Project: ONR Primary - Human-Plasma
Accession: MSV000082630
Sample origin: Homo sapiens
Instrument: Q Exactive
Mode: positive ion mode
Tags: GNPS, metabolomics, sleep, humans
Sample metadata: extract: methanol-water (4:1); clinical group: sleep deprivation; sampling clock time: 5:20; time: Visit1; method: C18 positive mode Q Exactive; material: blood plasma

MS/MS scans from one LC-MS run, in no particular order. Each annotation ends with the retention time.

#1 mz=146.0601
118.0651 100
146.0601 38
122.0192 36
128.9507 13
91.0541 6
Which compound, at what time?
The ion is C9H8NO+. tR 1.4 min.
Assigned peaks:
  146.0601: C9H8NO+ precursor
  118.0651: C8H8N+
  91.0541: C7H7+

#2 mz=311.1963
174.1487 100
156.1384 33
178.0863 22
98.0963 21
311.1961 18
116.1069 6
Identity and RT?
Tentative composition C16H27N2O4+. tR 2.7 min.
Assigned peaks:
  311.1961: C16H27N2O4+ precursor
  178.0863: C10H12NO2+
  174.1487: C9H20NO2+
  156.1384: C9H18NO+
  116.1069: C6H14NO+
  98.0963: C6H12N+
Ranked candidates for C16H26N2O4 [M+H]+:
  CC(O)CN(CC(C)O)CC(C)OC(=O)Nc1ccccc1 (in silico) 0.15
  something else 0.85

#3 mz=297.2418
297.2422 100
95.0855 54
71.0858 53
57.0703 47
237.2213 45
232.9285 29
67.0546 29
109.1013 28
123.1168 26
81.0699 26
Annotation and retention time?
The ion is C18H33O3+. tR 6.7 min.
Assigned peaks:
  297.2422: C18H33O3+ precursor
  237.2213: C16H29O+
  123.1168: C9H15+
  109.1013: C8H13+
  95.0855: C7H11+
  81.0699: C6H9+
  71.0858: C5H11+
  67.0546: C5H7+
  57.0703: C4H9+

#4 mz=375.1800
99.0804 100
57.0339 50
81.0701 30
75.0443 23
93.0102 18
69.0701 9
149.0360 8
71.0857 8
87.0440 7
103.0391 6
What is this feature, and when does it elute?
Level 4: C21H26O6 | [M+H]+. tR 2.8 min.
Assigned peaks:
  103.0391: C4H7O3+
  99.0804: C6H11O+
  87.0440: C4H7O2+
  81.0701: C6H9+
  75.0443: C3H7O2+
  71.0857: C5H11+
  69.0701: C5H9+
  57.0339: C3H5O+

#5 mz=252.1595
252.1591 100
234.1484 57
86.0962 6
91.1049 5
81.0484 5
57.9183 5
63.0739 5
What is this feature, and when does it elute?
The ion is C14H22NO3+. tR 2.8 min.
Assigned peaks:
  252.1591: C14H22NO3+ precursor
  234.1484: C14H20NO2+
  86.0962: C5H12N+
Ranked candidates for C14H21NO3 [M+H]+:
  (2,3-dimethoxyphenyl)-piperidin-4-ylmethanol, COc1cccc(C(O)C2CCNCC2)c1OC 0.16
  something else 0.84

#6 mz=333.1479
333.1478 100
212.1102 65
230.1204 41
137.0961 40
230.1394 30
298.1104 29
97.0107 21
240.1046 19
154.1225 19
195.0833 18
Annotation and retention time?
C14H25N2O5S+; most likely C14H24N2O5S as [M+H]+. No structure assigned. tR 3.1 min.
Assigned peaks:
  333.1478: C14H25N2O5S+ precursor
  298.1104: C14H20NO4S+
  240.1046: C12H18NO2S+
  230.1394: C11H20NO4+
  230.1204: C11H20NO2S+
  212.1102: C11H18NOS+
  195.0833: C11H15OS+
  154.1225: C9H16NO+
  137.0961: C9H13O+
  97.0107: C5H5S+
Ranked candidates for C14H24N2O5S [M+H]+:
  O=C(O)CCCCCCCC1NC(C(=O)NCC(=O)O)CS1 (in silico) 0.17
  something else 0.83

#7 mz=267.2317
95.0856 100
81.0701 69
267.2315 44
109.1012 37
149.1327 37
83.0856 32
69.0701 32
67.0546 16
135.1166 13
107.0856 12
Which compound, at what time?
The ion is C17H31O2+. tR 6.6 min.
Assigned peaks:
  267.2315: C17H31O2+ precursor
  149.1327: C11H17+
  135.1166: C10H15+
  109.1012: C8H13+
  107.0856: C8H11+
  95.0856: C7H11+
  83.0856: C6H11+
  81.0701: C6H9+
  69.0701: C5H9+
  67.0546: C5H7+

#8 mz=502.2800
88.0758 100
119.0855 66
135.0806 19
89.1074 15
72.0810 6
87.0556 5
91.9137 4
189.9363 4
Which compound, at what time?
Formula only (level 4): C27H34F3N5O, [M+H]+. tR 5.6 min.
Assigned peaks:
  135.0806: C9H11O+
  119.0855: C9H11+
  89.1074: C4H13N2+
  88.0758: C4H10NO+
  87.0556: C3H7N2O+
  72.0810: C4H10N+

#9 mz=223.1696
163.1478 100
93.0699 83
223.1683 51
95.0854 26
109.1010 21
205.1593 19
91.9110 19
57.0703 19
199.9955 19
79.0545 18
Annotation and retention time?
The ion is C14H23O2+. tR 4.0 min.
Assigned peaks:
  223.1683: C14H23O2+ precursor
  205.1593: C14H21O+
  163.1478: C12H19+
  109.1010: C8H13+
  95.0854: C7H11+
  93.0699: C7H9+
  79.0545: C6H7+
  57.0703: C4H9+
